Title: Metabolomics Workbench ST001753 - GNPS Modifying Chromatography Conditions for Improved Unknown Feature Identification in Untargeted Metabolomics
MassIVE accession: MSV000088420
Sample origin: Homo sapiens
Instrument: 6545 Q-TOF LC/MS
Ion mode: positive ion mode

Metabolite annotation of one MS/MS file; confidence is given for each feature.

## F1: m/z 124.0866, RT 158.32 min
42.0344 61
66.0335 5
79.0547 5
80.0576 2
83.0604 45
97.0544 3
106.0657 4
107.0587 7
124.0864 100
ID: Ion formula C6H10N3+; adduct and structure open.
Peaks:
42.0344 = C2H4N+
66.0335 = C4H4N+
83.0604 = C4H7N2+
124.0864 = precursor

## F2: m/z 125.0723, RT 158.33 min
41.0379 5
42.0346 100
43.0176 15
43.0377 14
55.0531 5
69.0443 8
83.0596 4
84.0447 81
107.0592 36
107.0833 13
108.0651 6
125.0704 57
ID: Ion formula C6H9N2O+; adduct and structure open.
Peaks:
41.0379 = C3H5+
42.0346 = C2H4N+
43.0176 = C2H3O+
69.0443 = C3H5N2+
84.0447 = C4H6NO+
125.0704 = precursor

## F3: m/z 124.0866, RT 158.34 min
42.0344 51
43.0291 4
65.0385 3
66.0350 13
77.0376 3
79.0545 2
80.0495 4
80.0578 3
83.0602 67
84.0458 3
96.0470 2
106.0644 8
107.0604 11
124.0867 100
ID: Ion formula C6H10N3+; adduct and structure open.
Peaks:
42.0344 = C2H4N+
65.0385 = C5H5+
80.0495 = C5H6N+
83.0602 = C4H7N2+
107.0604 = C6H7N2+
124.0867 = precursor

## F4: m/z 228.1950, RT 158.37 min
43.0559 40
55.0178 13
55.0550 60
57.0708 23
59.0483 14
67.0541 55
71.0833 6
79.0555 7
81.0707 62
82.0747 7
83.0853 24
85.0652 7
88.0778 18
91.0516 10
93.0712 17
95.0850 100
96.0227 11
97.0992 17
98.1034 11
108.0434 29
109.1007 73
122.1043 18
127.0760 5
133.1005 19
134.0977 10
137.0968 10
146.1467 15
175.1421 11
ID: Ion formula C13H26NO2+; adduct and structure open.
Peaks:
55.0178 = C3H3O+
55.0550 = C4H7+
57.0708 = C4H9+
59.0483 = C3H7O+
67.0541 = C5H7+
81.0707 = C6H9+
83.0853 = C6H11+
85.0652 = C5H9O+
95.0850 = C7H11+
109.1007 = C8H13+
127.0760 = C7H11O2+
133.1005 = C10H13+

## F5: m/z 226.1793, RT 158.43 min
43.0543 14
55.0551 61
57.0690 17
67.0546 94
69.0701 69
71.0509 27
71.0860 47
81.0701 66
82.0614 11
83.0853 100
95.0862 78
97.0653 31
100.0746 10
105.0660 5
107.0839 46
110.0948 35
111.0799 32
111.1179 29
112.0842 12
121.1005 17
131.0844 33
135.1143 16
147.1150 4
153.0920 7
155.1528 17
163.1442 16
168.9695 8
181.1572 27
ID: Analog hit: FA 13:1;O2 | [M+H-H2O]+ | delta -0.9840 | +HN -O. That gives C13H24NO2+. The formula is firmer than the structure.
Peaks:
55.0551 = C4H7+
57.0690 = C4H9+
67.0546 = C5H7+
69.0701 = C5H9+
71.0860 = C5H11+
81.0701 = C6H9+
83.0853 = C6H11+
95.0862 = C7H11+
97.0653 = C6H9O+
100.0746 = C5H10NO+
111.0799 = C7H11O+
121.1005 = C9H13+

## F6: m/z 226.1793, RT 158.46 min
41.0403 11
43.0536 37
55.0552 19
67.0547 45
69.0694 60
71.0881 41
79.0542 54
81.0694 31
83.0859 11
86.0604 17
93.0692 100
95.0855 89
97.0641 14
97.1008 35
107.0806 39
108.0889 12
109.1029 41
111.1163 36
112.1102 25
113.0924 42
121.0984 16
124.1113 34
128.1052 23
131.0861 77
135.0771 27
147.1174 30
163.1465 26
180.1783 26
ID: Ion formula C13H24NO2+; adduct and structure open.
Peaks:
43.0536 = C3H7+
67.0547 = C5H7+
69.0694 = C5H9+
79.0542 = C6H7+
81.0694 = C6H9+
83.0859 = C6H11+
86.0604 = C4H8NO+
93.0692 = C7H9+
95.0855 = C7H11+
97.0641 = C6H9O+
97.1008 = C7H13+
111.1163 = C8H15+
124.1113 = C8H14N+
131.0861 = C10H11+
147.1174 = C11H15+

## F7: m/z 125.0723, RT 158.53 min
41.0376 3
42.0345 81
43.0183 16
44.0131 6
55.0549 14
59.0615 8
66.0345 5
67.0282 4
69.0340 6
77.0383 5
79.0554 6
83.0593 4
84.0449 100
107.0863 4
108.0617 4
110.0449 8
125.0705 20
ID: Ion formula C6H9N2O+; adduct and structure open.
Peaks:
42.0345 = C2H4N+
43.0183 = C2H3O+
44.0131 = CH2NO+
55.0549 = C4H7+
66.0345 = C4H4N+
67.0282 = C3H3N2+
69.0340 = C4H5O+
83.0593 = C4H7N2+
84.0449 = C4H6NO+
125.0705 = precursor

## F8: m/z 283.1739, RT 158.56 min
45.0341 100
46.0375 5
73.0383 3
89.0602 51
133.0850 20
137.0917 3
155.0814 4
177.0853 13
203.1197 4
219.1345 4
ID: Hexaethylene glycol, OCCOCCOCCOCCOCCOCCO; C12H26O7, [M+H]+. No standard was run.
Peaks:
45.0341 = C2H5O+
89.0602 = C4H9O2+ (*CCOCCO)
133.0850 = C6H13O3+ (*CCOCCOCCO)
Chance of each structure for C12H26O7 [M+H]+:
Hexaethylene glycol, OCCOCCOCCOCCOCCOCCO 0.95
other 0.05

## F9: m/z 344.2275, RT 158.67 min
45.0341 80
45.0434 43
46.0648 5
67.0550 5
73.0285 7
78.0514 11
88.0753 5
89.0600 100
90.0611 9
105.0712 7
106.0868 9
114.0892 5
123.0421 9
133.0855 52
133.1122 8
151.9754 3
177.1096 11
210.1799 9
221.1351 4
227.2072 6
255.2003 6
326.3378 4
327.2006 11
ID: heptaethylene glycol, OCCOCCOCCOCCOCCOCCOCCO; C14H30O8, [M+NH4]+. No standard was run.
Peaks:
45.0341 = C2H5O+
67.0550 = C5H7+
73.0285 = C3H5O2+
89.0600 = C4H9O2+ (*CCOCCO)
133.0855 = C6H13O3+ (*CCOCCOCCO)
327.2006 = C14H31O8+
Chance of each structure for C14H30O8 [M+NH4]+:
heptaethylene glycol, OCCOCCOCCOCCOCCOCCOCCO 0.94
other 0.06

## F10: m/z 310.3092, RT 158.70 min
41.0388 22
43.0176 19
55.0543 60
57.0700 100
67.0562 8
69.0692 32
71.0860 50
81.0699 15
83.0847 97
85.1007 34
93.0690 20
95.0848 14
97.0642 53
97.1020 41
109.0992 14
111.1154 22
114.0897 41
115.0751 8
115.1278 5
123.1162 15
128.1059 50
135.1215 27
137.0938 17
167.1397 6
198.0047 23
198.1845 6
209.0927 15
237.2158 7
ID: Ion formula C20H40NO+; adduct and structure open.
Peaks:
41.0388 = C3H5+
43.0176 = C2H3O+
55.0543 = C4H7+
57.0700 = C4H9+
69.0692 = C5H9+
71.0860 = C5H11+
81.0699 = C6H9+
83.0847 = C6H11+
85.1007 = C6H13+
93.0690 = C7H9+
95.0848 = C7H11+
97.0642 = C6H9O+
97.1020 = C7H13+
123.1162 = C9H15+
128.1059 = C7H14NO+
198.1845 = C12H24NO+

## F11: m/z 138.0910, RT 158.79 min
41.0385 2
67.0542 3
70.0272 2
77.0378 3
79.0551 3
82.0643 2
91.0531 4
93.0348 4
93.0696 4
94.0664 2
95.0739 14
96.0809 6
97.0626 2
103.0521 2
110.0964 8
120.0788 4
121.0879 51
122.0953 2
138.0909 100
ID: Likely formula C8H11NO ([M+H]+, ion C8H12NO+).
Peaks:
41.0385 = C3H5+
67.0542 = C5H7+
77.0378 = C6H5+
79.0551 = C6H7+
82.0643 = C5H8N+
91.0531 = C7H7+
93.0696 = C7H9+
96.0809 = C6H10N+
110.0964 = C7H12N+
121.0879 = C8H11N+•
138.0909 = precursor
Chance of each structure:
2,4,6-Trimethylpyridine 1-oxide, Cc1cc(C)[n+]([O-])c(C)c1 as [M+H]+ 0.25
1-hydroxy-2,4,5-trimethylpyridin-1-ium, Cc1cc(C)[n+](O)cc1C as [M]+ 0.13
1-hydroxy-2,3,6-trimethylpyridin-1-ium, Cc1ccc(C)[n+](O)c1C as [M]+ 0.09
1-hydroxy-2,3,4-trimethylpyridin-1-ium, Cc1cc[n+](O)c(C)c1C as [M]+ 0.07
2,3,5-trimethyl-1-oxidopyridin-1-ium, Cc1cc(C)c(C)[n+]([O-])c1 as [M+H]+ 0.04
other 0.42

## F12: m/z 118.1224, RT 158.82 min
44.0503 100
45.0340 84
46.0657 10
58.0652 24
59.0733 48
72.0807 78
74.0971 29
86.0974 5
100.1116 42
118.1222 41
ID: N,N-Diethylethanolamine, C6H15NO, [M+H]+, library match (level 2). SMILES CCN(CC)CCO.
Peaks:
44.0503 = C2H6N+
45.0340 = C2H5O+
46.0657 = C2H8N+
58.0652 = C3H8N+
72.0807 = C4H10N+
74.0971 = C4H12N+
100.1116 = C6H14N+
118.1222 = precursor

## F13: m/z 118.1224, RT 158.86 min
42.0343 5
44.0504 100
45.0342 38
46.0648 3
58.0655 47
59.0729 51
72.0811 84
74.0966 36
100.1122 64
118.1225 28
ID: Level 2: N,N-Diethylethanolamine | C6H15NO | [M+H]+ | C(C)N(CC)CCO.
Peaks:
44.0504 = C2H6N+
45.0342 = C2H5O+
46.0648 = C2H8N+
58.0655 = C3H8N+
72.0811 = C4H10N+
74.0966 = C4H12N+
100.1122 = C6H14N+
118.1225 = precursor

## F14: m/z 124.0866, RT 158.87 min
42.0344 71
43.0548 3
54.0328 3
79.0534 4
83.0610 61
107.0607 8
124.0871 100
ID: Ion formula C6H10N3+; adduct and structure open.
Peaks:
42.0344 = C2H4N+
43.0548 = C3H7+
54.0328 = C3H4N+
83.0610 = C4H7N2+
107.0607 = C6H7N2+
124.0871 = precursor

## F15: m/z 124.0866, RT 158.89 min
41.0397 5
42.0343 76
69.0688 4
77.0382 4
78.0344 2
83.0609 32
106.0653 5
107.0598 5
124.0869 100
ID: Ion formula C6H10N3+; adduct and structure open.
Peaks:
42.0343 = C2H4N+
69.0688 = C5H9+
83.0609 = C4H7N2+
107.0598 = C6H7N2+
124.0869 = precursor

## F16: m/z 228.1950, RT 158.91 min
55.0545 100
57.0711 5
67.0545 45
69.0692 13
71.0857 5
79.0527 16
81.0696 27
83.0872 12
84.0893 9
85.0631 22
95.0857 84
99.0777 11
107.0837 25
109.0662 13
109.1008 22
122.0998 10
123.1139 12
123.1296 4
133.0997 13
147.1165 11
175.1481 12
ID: Ion formula C13H26NO2+; adduct and structure open.
Peaks:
55.0545 = C4H7+
67.0545 = C5H7+
69.0692 = C5H9+
71.0857 = C5H11+
81.0696 = C6H9+
95.0857 = C7H11+
109.1008 = C8H13+
147.1165 = C11H15+
175.1481 = C13H19+

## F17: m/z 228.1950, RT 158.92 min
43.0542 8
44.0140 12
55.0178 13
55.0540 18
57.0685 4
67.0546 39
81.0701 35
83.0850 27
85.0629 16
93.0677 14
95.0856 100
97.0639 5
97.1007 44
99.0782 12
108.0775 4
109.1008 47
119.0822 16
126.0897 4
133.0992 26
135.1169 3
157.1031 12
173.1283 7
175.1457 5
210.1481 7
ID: Ion formula C13H26NO2+; adduct and structure open.
Peaks:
43.0542 = C3H7+
44.0140 = CH2NO+
55.0178 = C3H3O+
55.0540 = C4H7+
67.0546 = C5H7+
81.0701 = C6H9+
83.0850 = C6H11+
95.0856 = C7H11+
97.0639 = C6H9O+
97.1007 = C7H13+
109.1008 = C8H13+
Chance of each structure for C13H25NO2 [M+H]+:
13-aminotridec-8-enoic acid, NCCCCC=CCCCCCCC(=O)O 0.17
other 0.83

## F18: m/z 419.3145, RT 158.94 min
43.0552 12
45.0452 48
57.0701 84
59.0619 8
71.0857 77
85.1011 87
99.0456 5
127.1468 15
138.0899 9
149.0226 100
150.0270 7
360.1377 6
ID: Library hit: Bis(3,5,5-trimethylhexyl) phthalate; C26H42O4; [M+H]+; CC(CCOC(=O)c1ccccc1C(=O)OCCC(C)CC(C)(C)C)CC(C)(C)C. Could also be Maxacalcitol (C=C1C(=CC=C2CCCC3(C)C2CCC3C(C)OCCC(C)(C)O)CC(O)CC1O).
Peaks:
57.0701 = C4H9+
71.0857 = C5H11+
85.1011 = C6H13+
149.0226 = C8H5O3+

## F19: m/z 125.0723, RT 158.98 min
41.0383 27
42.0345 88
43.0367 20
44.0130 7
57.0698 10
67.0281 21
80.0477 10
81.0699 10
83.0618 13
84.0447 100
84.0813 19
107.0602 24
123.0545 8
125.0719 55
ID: Ion formula C6H9N2O+; adduct and structure open.
Peaks:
41.0383 = C3H5+
42.0345 = C2H4N+
44.0130 = CH2NO+
57.0698 = C4H9+
67.0281 = C3H3N2+
84.0447 = C4H6NO+
107.0602 = C6H7N2+
125.0719 = precursor

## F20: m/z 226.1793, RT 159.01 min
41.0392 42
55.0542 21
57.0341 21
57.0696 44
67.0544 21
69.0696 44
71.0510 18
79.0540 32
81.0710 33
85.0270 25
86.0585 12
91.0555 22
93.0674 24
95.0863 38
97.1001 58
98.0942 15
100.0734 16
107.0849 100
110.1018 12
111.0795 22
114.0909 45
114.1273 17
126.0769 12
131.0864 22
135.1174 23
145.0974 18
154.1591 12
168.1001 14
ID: Ion formula C13H24NO2+; adduct and structure open.
Peaks:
41.0392 = C3H5+
55.0542 = C4H7+
57.0341 = C3H5O+
57.0696 = C4H9+
67.0544 = C5H7+
69.0696 = C5H9+
79.0540 = C6H7+
95.0863 = C7H11+
97.1001 = C7H13+
107.0849 = C8H11+
111.0795 = C7H11O+
131.0864 = C10H11+
135.1174 = C10H15+
154.1591 = C10H20N+

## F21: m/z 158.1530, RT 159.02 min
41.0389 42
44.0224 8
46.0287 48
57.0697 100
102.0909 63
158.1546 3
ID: Likely formula C9H19NO ([M+H]+, ion C9H20NO+).
Peaks:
41.0389 = C3H5+
46.0287 = CH4NO+
57.0697 = C4H9+
102.0909 = C5H12NO+
158.1546 = precursor

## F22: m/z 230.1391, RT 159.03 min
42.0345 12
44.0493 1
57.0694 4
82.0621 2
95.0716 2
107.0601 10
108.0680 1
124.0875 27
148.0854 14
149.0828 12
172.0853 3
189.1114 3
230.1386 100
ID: Ion formula C12H16N5+; adduct and structure open. Likely class: Diazines.
Peaks:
42.0345 = C2H4N+
44.0493 = C2H6N+
57.0694 = C4H9+
107.0601 = C6H7N2+
124.0875 = C6H10N3+
149.0828 = C7H9N4+
230.1386 = precursor
